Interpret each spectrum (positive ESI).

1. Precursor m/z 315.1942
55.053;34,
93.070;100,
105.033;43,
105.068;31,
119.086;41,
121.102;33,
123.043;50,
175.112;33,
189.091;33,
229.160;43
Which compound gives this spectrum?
Composition C20H27O3+; not identified further. Confidence 1.00. Eluted at 379 s.
Fragment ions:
- 55.053 C4H7+
- 93.070 C7H9+
- 105.033 C7H5O+
- 119.086 C9H11+ loss of C11H16O3
- 123.043 C7H7O2+ loss of C13H20O
- 175.112 C12H15O+ loss of C8H12O2
- 189.091 C12H13O2+ loss of C8H14O
- 229.160 C16H21O+ loss of C4H6O2

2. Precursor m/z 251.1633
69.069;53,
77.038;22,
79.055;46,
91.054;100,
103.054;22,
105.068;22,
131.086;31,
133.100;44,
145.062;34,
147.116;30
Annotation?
Composition C15H23O3+; not identified further. Confidence 1.00. Eluted at 379 s.
Fragment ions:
- 69.069 C5H9+ loss of C10H14O3
- 77.038 C6H5+ loss of C9H18O3
- 79.055 C6H7+ loss of C9H16O3
- 91.054 C7H7+ loss of C8H16O3
- 103.054 C8H7+ loss of C7H16O3
- 131.086 C10H11+ loss of C5H12O3
- 147.116 C11H15+ loss of C4H8O3

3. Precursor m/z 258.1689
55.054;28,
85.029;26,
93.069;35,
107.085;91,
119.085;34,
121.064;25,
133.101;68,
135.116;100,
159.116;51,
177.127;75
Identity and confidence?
Ion C13H24NO4+, likely [M+NH4]+ of C13H20O4; structure open. Confidence 0.93. Eluted at 380 s.
Fragment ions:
- 55.054 C4H7+
- 85.029 C4H5O2+ loss of C9H19NO2
- 93.069 C7H9+ loss of C6H15NO4
- 107.085 C8H11+ loss of C5H13NO4
- 119.085 C9H11+ loss of C4H13NO4
- 121.064 C8H9O+ loss of C5H15NO3
- 133.101 C10H13+ loss of C3H11NO4
- 135.116 C10H15+ loss of C3H9NO4
- 159.116 C12H15+ loss of CH9NO4
- 177.127 C12H17O+ loss of CH7NO3

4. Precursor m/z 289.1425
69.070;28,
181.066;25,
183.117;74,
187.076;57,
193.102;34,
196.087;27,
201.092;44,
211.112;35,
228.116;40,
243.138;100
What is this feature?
Ion C17H21O4+, likely [M+H]+ of C17H20O4; structure open. Confidence 0.86. Eluted at 381 s.
Fragment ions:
- 69.070 C5H9+
- 183.117 C14H15+ loss of C3H6O4
- 187.076 C12H11O2+ loss of C5H10O2
- 193.102 C15H13+ loss of C2H8O4
- 201.092 C13H13O2+ loss of C4H8O2
- 211.112 C15H15O+ loss of C2H6O3
- 243.138 C16H19O2+ loss of CH2O2

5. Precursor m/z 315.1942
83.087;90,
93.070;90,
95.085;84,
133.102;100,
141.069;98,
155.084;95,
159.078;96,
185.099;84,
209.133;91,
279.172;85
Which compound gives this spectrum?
Composition C20H27O3+; not identified further. Confidence 0.96. Eluted at 381 s.
Fragment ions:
- 93.070 C7H9+
- 95.085 C7H11+
- 133.102 C10H13+ loss of C10H14O3
- 209.133 C16H17+ loss of C4H10O3

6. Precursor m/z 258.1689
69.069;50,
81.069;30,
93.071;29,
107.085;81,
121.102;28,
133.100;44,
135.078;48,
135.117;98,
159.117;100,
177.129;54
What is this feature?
Ion C13H24NO4+, likely [M+NH4]+ of C13H20O4; structure open. Confidence 0.94. Eluted at 382 s.
Fragment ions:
- 69.069 C5H9+ loss of C8H15NO4
- 93.071 C7H9+ loss of C6H15NO4
- 107.085 C8H11+ loss of C5H13NO4
- 135.117 C10H15+ loss of C3H9NO4
- 159.117 C12H15+ loss of CH9NO4

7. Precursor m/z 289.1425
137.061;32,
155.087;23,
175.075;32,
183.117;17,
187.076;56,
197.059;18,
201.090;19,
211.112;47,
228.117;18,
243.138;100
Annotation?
Ion C17H21O4+, likely [M+H]+ of C17H20O4; structure open. Confidence 0.87. Eluted at 383 s.
Fragment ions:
- 137.061 C8H9O2+ loss of C9H12O2
- 175.075 C11H11O2+ loss of C6H10O2
- 183.117 C14H15+ loss of C3H6O4
- 187.076 C12H11O2+ loss of C5H10O2
- 201.090 C13H13O2+ loss of C4H8O2
- 211.112 C15H15O+ loss of C2H6O3
- 243.138 C16H19O2+ loss of CH2O2

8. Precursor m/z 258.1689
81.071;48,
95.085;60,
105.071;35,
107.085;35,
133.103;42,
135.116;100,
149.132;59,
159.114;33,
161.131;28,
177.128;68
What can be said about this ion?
Ion C13H24NO4+, likely [M+NH4]+ of C13H20O4; structure open. Confidence 0.93. Eluted at 383 s.
Fragment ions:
- 81.071 C6H9+ loss of C7H15NO4
- 95.085 C7H11+ loss of C6H13NO4
- 105.071 C8H9+ loss of C5H15NO4
- 107.085 C8H11+ loss of C5H13NO4
- 135.116 C10H15+ loss of C3H9NO4
- 149.132 C11H17+ loss of C2H7NO4
- 177.128 C12H17O+ loss of CH7NO3

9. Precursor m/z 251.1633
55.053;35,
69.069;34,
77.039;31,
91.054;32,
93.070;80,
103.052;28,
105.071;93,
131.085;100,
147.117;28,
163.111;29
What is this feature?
Composition C15H23O3+; not identified further. Confidence 1.00. Eluted at 383 s.
Fragment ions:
- 69.069 C5H9+ loss of C10H14O3
- 77.039 C6H5+ loss of C9H18O3
- 91.054 C7H7+ loss of C8H16O3
- 93.070 C7H9+ loss of C8H14O3
- 131.085 C10H11+ loss of C5H12O3
- 147.117 C11H15+ loss of C4H8O3

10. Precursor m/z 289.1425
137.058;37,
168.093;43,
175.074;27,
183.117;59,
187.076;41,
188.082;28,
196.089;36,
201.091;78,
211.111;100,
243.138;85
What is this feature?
Ion C17H21O4+, likely [M+H]+ of C17H20O4; structure open. Confidence 0.86. Eluted at 384 s.
Fragment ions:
- 168.093 C13H12+•
- 183.117 C14H15+ loss of C3H6O4
- 187.076 C12H11O2+ loss of C5H10O2
- 196.089 C14H12O+•
- 201.091 C13H13O2+ loss of C4H8O2
- 211.111 C15H15O+ loss of C2H6O3
- 243.138 C16H19O2+ loss of CH2O2

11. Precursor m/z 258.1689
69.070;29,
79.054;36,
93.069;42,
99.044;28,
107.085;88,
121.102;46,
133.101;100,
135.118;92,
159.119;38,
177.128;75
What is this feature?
Ion C13H24NO4+, likely [M+NH4]+ of C13H20O4; structure open. Confidence 0.92. Eluted at 384 s.
Fragment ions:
- 69.070 C5H9+ loss of C8H15NO4
- 79.054 C6H7+ loss of C7H17NO4
- 93.069 C7H9+ loss of C6H15NO4
- 99.044 C5H7O2+ loss of C8H17NO2
- 107.085 C8H11+ loss of C5H13NO4
- 121.102 C9H13+ loss of C4H11NO4
- 133.101 C10H13+ loss of C3H11NO4
- 135.118 C10H15+ loss of C3H9NO4
- 177.128 C12H17O+ loss of CH7NO3

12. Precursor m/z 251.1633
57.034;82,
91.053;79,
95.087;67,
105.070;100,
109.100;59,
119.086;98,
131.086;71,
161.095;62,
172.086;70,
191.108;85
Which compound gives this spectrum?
Composition C15H23O3+; not identified further. Confidence 1.00. Eluted at 384 s.
Fragment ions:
- 57.034 C3H5O+ loss of C12H18O2
- 105.070 C8H9+ loss of C7H14O3
- 109.100 C8H13+ loss of C7H10O3
- 119.086 C9H11+ loss of C6H12O3
- 131.086 C10H11+ loss of C5H12O3
- 161.095 C11H13O+ loss of C4H10O2

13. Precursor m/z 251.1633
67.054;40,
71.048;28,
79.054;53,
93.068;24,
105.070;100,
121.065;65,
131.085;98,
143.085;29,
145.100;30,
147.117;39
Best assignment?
Composition C15H23O3+; not identified further. Confidence 1.00. Eluted at 385 s.
Fragment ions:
- 67.054 C5H7+ loss of C10H16O3
- 79.054 C6H7+ loss of C9H16O3
- 105.070 C8H9+ loss of C7H14O3
- 121.065 C8H9O+ loss of C7H14O2
- 131.085 C10H11+ loss of C5H12O3
- 147.117 C11H15+ loss of C4H8O3

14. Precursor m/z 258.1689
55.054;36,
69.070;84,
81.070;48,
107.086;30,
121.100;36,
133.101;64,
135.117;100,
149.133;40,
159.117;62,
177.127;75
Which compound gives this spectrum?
Ion C13H24NO4+, likely [M+NH4]+ of C13H20O4; structure open. Confidence 0.93. Eluted at 387 s.
Fragment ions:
- 55.054 C4H7+
- 69.070 C5H9+ loss of C8H15NO4
- 81.070 C6H9+ loss of C7H15NO4
- 107.086 C8H11+ loss of C5H13NO4
- 133.101 C10H13+ loss of C3H11NO4
- 135.117 C10H15+ loss of C3H9NO4
- 149.133 C11H17+ loss of C2H7NO4
- 159.117 C12H15+ loss of CH9NO4
- 177.127 C12H17O+ loss of CH7NO3

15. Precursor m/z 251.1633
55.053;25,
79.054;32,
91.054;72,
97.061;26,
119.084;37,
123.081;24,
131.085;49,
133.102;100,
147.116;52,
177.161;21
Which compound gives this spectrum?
Composition C15H23O3+; not identified further. Confidence 1.00. Eluted at 387 s.
Fragment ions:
- 79.054 C6H7+ loss of C9H16O3
- 91.054 C7H7+ loss of C8H16O3
- 123.081 C8H11O+ loss of C7H12O2
- 131.085 C10H11+ loss of C5H12O3
- 133.102 C10H13+ loss of C5H10O3
- 147.116 C11H15+ loss of C4H8O3

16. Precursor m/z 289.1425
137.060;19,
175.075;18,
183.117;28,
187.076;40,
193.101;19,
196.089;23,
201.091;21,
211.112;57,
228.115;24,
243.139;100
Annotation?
Ion C17H21O4+, likely [M+H]+ of C17H20O4; structure open. Confidence 0.88. Eluted at 389 s.
Fragment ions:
- 137.060 C8H9O2+ loss of C9H12O2
- 175.075 C11H11O2+ loss of C6H10O2
- 183.117 C14H15+ loss of C3H6O4
- 187.076 C12H11O2+ loss of C5H10O2
- 193.101 C15H13+ loss of C2H8O4
- 196.089 C14H12O+•
- 201.091 C13H13O2+ loss of C4H8O2
- 211.112 C15H15O+ loss of C2H6O3
- 228.115 C15H16O2+•
- 243.139 C16H19O2+ loss of CH2O2

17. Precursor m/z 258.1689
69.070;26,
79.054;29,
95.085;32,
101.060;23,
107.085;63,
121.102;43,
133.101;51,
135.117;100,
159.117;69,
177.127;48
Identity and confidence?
Ion C13H24NO4+, likely [M+NH4]+ of C13H20O4; structure open. Confidence 0.93. Eluted at 389 s.
Fragment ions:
- 69.070 C5H9+ loss of C8H15NO4
- 79.054 C6H7+ loss of C7H17NO4
- 95.085 C7H11+ loss of C6H13NO4
- 101.060 C5H9O2+ loss of C8H15NO2
- 107.085 C8H11+ loss of C5H13NO4
- 121.102 C9H13+ loss of C4H11NO4
- 133.101 C10H13+ loss of C3H11NO4
- 135.117 C10H15+ loss of C3H9NO4
- 159.117 C12H15+ loss of CH9NO4
- 177.127 C12H17O+ loss of CH7NO3

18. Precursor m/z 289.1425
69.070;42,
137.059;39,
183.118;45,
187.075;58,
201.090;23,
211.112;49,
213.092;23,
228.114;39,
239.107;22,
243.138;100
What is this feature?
Ion C17H21O4+, likely [M+H]+ of C17H20O4; structure open. Confidence 0.88. Eluted at 391 s.
Fragment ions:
- 69.070 C5H9+
- 137.059 C8H9O2+ loss of C9H12O2
- 187.075 C12H11O2+ loss of C5H10O2
- 201.090 C13H13O2+ loss of C4H8O2
- 211.112 C15H15O+ loss of C2H6O3
- 228.114 C15H16O2+•
- 239.107 C16H15O2+ loss of CH6O2
- 243.138 C16H19O2+ loss of CH2O2

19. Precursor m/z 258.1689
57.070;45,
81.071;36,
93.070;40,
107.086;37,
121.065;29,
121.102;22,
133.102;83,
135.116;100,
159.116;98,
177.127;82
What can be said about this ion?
Ion C13H24NO4+, likely [M+NH4]+ of C13H20O4; structure open. Confidence 0.95. Eluted at 391 s.
Fragment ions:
- 57.070 C4H9+
- 81.071 C6H9+ loss of C7H15NO4
- 93.070 C7H9+ loss of C6H15NO4
- 107.086 C8H11+ loss of C5H13NO4
- 121.065 C8H9O+ loss of C5H15NO3
- 121.102 C9H13+ loss of C4H11NO4
- 133.102 C10H13+ loss of C3H11NO4
- 135.116 C10H15+ loss of C3H9NO4
- 159.116 C12H15+ loss of CH9NO4
- 177.127 C12H17O+ loss of CH7NO3

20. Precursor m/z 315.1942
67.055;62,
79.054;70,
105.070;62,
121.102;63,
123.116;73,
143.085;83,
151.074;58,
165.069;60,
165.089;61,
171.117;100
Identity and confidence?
Composition C20H27O3+; not identified further. Confidence 0.99. Eluted at 391 s.
Fragment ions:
- 67.055 C5H7+
- 79.054 C6H7+
- 105.070 C8H9+
- 121.102 C9H13+ loss of C11H14O3
- 143.085 C11H11+ loss of C9H16O3
- 165.069 C13H9+ loss of C7H18O3
- 171.117 C13H15+ loss of C7H12O3

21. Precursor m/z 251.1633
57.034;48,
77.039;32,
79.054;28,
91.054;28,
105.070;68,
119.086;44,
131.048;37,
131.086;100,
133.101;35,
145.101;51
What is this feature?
Ion C15H23O3+, likely [M+H]+ of C15H22O3; structure open. Confidence 0.90. Eluted at 392 s.
Fragment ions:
- 57.034 C3H5O+ loss of C12H18O2
- 77.039 C6H5+ loss of C9H18O3
- 79.054 C6H7+ loss of C9H16O3
- 91.054 C7H7+ loss of C8H16O3
- 105.070 C8H9+ loss of C7H14O3
- 119.086 C9H11+ loss of C6H12O3
- 131.086 C10H11+ loss of C5H12O3
- 133.101 C10H13+ loss of C5H10O3
- 145.101 C11H13+ loss of C4H10O3

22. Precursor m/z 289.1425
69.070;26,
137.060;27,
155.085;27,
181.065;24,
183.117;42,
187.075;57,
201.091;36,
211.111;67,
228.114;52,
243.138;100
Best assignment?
Ion C17H21O4+, likely [M+H]+ of C17H20O4; structure open. Confidence 0.89. Eluted at 392 s.
Fragment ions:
- 69.070 C5H9+
- 137.060 C8H9O2+ loss of C9H12O2
- 155.085 C12H11+ loss of C5H10O4
- 183.117 C14H15+ loss of C3H6O4
- 187.075 C12H11O2+ loss of C5H10O2
- 201.091 C13H13O2+ loss of C4H8O2
- 211.111 C15H15O+ loss of C2H6O3
- 228.114 C15H16O2+•
- 243.138 C16H19O2+ loss of CH2O2

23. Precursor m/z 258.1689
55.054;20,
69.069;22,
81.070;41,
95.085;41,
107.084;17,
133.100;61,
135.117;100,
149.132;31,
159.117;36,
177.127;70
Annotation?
Ion C13H24NO4+, likely [M+NH4]+ of C13H20O4; structure open. Confidence 0.96. Eluted at 392 s.
Fragment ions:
- 55.054 C4H7+
- 69.069 C5H9+ loss of C8H15NO4
- 81.070 C6H9+ loss of C7H15NO4
- 95.085 C7H11+ loss of C6H13NO4
- 135.117 C10H15+ loss of C3H9NO4
- 149.132 C11H17+ loss of C2H7NO4
- 159.117 C12H15+ loss of CH9NO4
- 177.127 C12H17O+ loss of CH7NO3

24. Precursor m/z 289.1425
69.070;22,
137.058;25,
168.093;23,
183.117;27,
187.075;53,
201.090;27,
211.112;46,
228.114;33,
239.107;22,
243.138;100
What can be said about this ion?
Ion C17H21O4+, likely [M+H]+ of C17H20O4; structure open. Confidence 0.88. Eluted at 395 s.
Fragment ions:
- 69.070 C5H9+
- 168.093 C13H12+•
- 183.117 C14H15+ loss of C3H6O4
- 187.075 C12H11O2+ loss of C5H10O2
- 211.112 C15H15O+ loss of C2H6O3
- 228.114 C15H16O2+•
- 239.107 C16H15O2+ loss of CH6O2
- 243.138 C16H19O2+ loss of CH2O2

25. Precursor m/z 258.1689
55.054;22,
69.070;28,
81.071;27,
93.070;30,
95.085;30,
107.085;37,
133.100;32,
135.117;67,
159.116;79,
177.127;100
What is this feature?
Ion C13H24NO4+, likely [M+NH4]+ of C13H20O4; structure open. Confidence 0.95. Eluted at 395 s.
Fragment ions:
- 55.054 C4H7+
- 69.070 C5H9+ loss of C8H15NO4
- 93.070 C7H9+ loss of C6H15NO4
- 95.085 C7H11+ loss of C6H13NO4
- 107.085 C8H11+ loss of C5H13NO4
- 135.117 C10H15+ loss of C3H9NO4
- 159.116 C12H15+ loss of CH9NO4
- 177.127 C12H17O+ loss of CH7NO3

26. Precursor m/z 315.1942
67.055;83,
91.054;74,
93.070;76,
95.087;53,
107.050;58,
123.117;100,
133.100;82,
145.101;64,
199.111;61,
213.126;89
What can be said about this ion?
Composition C20H27O3+; not identified further. Confidence 0.97. Eluted at 396 s.
Fragment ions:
- 67.055 C5H7+
- 91.054 C7H7+
- 93.070 C7H9+
- 95.087 C7H11+
- 107.050 C7H7O+
- 123.117 C9H15+ loss of C11H12O3
- 133.100 C10H13+ loss of C10H14O3
- 145.101 C11H13+ loss of C9H14O3
- 199.111 C14H15O+ loss of C6H12O2

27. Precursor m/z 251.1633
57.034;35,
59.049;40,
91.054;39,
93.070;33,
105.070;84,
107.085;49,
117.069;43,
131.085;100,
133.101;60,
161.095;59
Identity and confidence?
Ion C15H23O3+, likely [M+H]+ of C15H22O3; structure open. Confidence 0.94. Eluted at 396 s.
Fragment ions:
- 57.034 C3H5O+ loss of C12H18O2
- 59.049 C3H7O+ loss of C12H16O2
- 91.054 C7H7+ loss of C8H16O3
- 93.070 C7H9+ loss of C8H14O3
- 105.070 C8H9+ loss of C7H14O3
- 107.085 C8H11+ loss of C7H12O3
- 117.069 C9H9+ loss of C6H14O3
- 131.085 C10H11+ loss of C5H12O3
- 133.101 C10H13+ loss of C5H10O3

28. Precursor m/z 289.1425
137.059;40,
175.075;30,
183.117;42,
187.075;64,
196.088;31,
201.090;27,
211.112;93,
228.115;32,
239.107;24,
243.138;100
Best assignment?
Ion C17H21O4+, likely [M+H]+ of C17H20O4; structure open. Confidence 0.89. Eluted at 397 s.
Fragment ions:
- 137.059 C8H9O2+ loss of C9H12O2
- 175.075 C11H11O2+ loss of C6H10O2
- 183.117 C14H15+ loss of C3H6O4
- 187.075 C12H11O2+ loss of C5H10O2
- 196.088 C14H12O+•
- 201.090 C13H13O2+ loss of C4H8O2
- 211.112 C15H15O+ loss of C2H6O3
- 228.115 C15H16O2+•
- 239.107 C16H15O2+ loss of CH6O2
- 243.138 C16H19O2+ loss of CH2O2

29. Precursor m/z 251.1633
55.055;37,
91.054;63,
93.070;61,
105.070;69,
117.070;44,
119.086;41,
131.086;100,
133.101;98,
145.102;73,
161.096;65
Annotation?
Ion C15H23O3+, likely [M+H]+ of C15H22O3; structure open. Confidence 0.92. Eluted at 398 s.
Fragment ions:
- 55.055 C4H7+ loss of C11H16O3
- 91.054 C7H7+ loss of C8H16O3
- 93.070 C7H9+ loss of C8H14O3
- 105.070 C8H9+ loss of C7H14O3
- 117.070 C9H9+ loss of C6H14O3
- 119.086 C9H11+ loss of C6H12O3
- 131.086 C10H11+ loss of C5H12O3
- 133.101 C10H13+ loss of C5H10O3
- 145.102 C11H13+ loss of C4H10O3
- 161.096 C11H13O+ loss of C4H10O2

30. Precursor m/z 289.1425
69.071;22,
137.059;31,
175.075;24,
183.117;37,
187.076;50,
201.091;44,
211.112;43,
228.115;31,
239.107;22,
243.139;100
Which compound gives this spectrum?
Ion C17H21O4+, likely [M+H]+ of C17H20O4; structure open. Confidence 0.88. Eluted at 398 s.
Fragment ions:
- 69.071 C5H9+
- 137.059 C8H9O2+ loss of C9H12O2
- 175.075 C11H11O2+ loss of C6H10O2
- 183.117 C14H15+ loss of C3H6O4
- 187.076 C12H11O2+ loss of C5H10O2
- 201.091 C13H13O2+ loss of C4H8O2
- 211.112 C15H15O+ loss of C2H6O3
- 228.115 C15H16O2+•
- 239.107 C16H15O2+ loss of CH6O2
- 243.139 C16H19O2+ loss of CH2O2

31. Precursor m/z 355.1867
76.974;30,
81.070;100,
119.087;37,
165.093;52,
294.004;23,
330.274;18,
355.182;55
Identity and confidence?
Not annotated. Eluted at 399 s.

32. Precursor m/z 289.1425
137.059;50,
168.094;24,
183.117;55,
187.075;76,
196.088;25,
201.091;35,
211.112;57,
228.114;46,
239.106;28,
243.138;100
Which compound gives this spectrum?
Ion C17H21O4+, likely [M+H]+ of C17H20O4; structure open. Confidence 0.89. Eluted at 400 s.
Fragment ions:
- 137.059 C8H9O2+ loss of C9H12O2
- 168.094 C13H12+•
- 183.117 C14H15+ loss of C3H6O4
- 187.075 C12H11O2+ loss of C5H10O2
- 196.088 C14H12O+•
- 201.091 C13H13O2+ loss of C4H8O2
- 211.112 C15H15O+ loss of C2H6O3
- 228.114 C15H16O2+•
- 239.106 C16H15O2+ loss of CH6O2
- 243.138 C16H19O2+ loss of CH2O2

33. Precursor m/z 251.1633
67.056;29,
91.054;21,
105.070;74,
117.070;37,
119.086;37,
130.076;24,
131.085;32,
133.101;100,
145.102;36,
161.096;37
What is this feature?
Ion C15H23O3+, likely [M+H]+ of C15H22O3; structure open. Confidence 0.93. Eluted at 401 s.
Fragment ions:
- 91.054 C7H7+ loss of C8H16O3
- 105.070 C8H9+ loss of C7H14O3
- 117.070 C9H9+ loss of C6H14O3
- 119.086 C9H11+ loss of C6H12O3
- 131.085 C10H11+ loss of C5H12O3
- 133.101 C10H13+ loss of C5H10O3
- 145.102 C11H13+ loss of C4H10O3
- 161.096 C11H13O+ loss of C4H10O2

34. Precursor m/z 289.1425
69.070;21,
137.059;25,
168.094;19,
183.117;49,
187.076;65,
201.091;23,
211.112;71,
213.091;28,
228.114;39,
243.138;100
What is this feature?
Ion C17H21O4+, likely [M+H]+ of C17H20O4; structure open. Confidence 0.89. Eluted at 402 s.
Fragment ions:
- 69.070 C5H9+
- 137.059 C8H9O2+ loss of C9H12O2
- 168.094 C13H12+•
- 183.117 C14H15+ loss of C3H6O4
- 187.076 C12H11O2+ loss of C5H10O2
- 201.091 C13H13O2+ loss of C4H8O2
- 211.112 C15H15O+ loss of C2H6O3
- 213.091 C14H13O2+ loss of C3H8O2
- 228.114 C15H16O2+•
- 243.138 C16H19O2+ loss of CH2O2

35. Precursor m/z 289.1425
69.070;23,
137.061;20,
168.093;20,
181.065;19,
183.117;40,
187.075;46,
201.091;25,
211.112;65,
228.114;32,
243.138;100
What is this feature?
Ion C17H21O4+, likely [M+H]+ of C17H20O4; structure open. Confidence 0.90. Eluted at 403 s.
Fragment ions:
- 69.070 C5H9+
- 137.061 C8H9O2+ loss of C9H12O2
- 168.093 C13H12+•
- 183.117 C14H15+ loss of C3H6O4
- 187.075 C12H11O2+ loss of C5H10O2
- 201.091 C13H13O2+ loss of C4H8O2
- 211.112 C15H15O+ loss of C2H6O3
- 228.114 C15H16O2+•
- 243.138 C16H19O2+ loss of CH2O2

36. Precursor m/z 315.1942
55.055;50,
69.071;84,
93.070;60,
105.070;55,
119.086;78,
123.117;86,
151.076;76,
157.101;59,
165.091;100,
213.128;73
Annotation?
Composition C20H27O3+; not identified further. Confidence 0.95. Eluted at 403 s.
Fragment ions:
- 55.055 C4H7+
- 69.071 C5H9+
- 93.070 C7H9+
- 105.070 C8H9+
- 119.086 C9H11+ loss of C11H16O3
- 123.117 C9H15+ loss of C11H12O3
- 151.076 C9H11O2+ loss of C11H16O
- 157.101 C12H13+ loss of C8H14O3
- 165.091 C10H13O2+ loss of C10H14O
- 213.128 C15H17O+ loss of C5H10O2

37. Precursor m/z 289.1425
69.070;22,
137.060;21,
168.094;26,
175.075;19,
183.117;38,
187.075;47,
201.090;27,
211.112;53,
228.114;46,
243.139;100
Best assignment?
Ion C17H21O4+, likely [M+H]+ of C17H20O4; structure open. Confidence 0.89. Eluted at 404 s.
Fragment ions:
- 69.070 C5H9+
- 137.060 C8H9O2+ loss of C9H12O2
- 168.094 C13H12+•
- 175.075 C11H11O2+ loss of C6H10O2
- 183.117 C14H15+ loss of C3H6O4
- 187.075 C12H11O2+ loss of C5H10O2
- 201.090 C13H13O2+ loss of C4H8O2
- 211.112 C15H15O+ loss of C2H6O3
- 228.114 C15H16O2+•
- 243.139 C16H19O2+ loss of CH2O2

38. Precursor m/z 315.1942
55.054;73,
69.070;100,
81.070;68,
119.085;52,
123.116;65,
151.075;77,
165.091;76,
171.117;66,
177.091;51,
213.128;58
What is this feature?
Composition C20H27O3+; not identified further. Confidence 1.00. Eluted at 406 s.
Fragment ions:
- 55.054 C4H7+
- 69.070 C5H9+
- 81.070 C6H9+
- 119.085 C9H11+ loss of C11H16O3
- 123.116 C9H15+ loss of C11H12O3
- 151.075 C9H11O2+ loss of C11H16O
- 165.091 C10H13O2+ loss of C10H14O
- 171.117 C13H15+ loss of C7H12O3
- 177.091 C11H13O2+ loss of C9H14O
- 213.128 C15H17O+ loss of C5H10O2

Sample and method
Source: Sandwithia guyanensis
Acquired on: 6520 Quadrupole Time-of-Flight LC/MS
Preparation in this study: Bark extract fractionated chromatographically; fractions analysed by LC-MS/MS in positive mode on an Agilent 6520 QTOF.
Run details: material: bark; fraction: F9
Title: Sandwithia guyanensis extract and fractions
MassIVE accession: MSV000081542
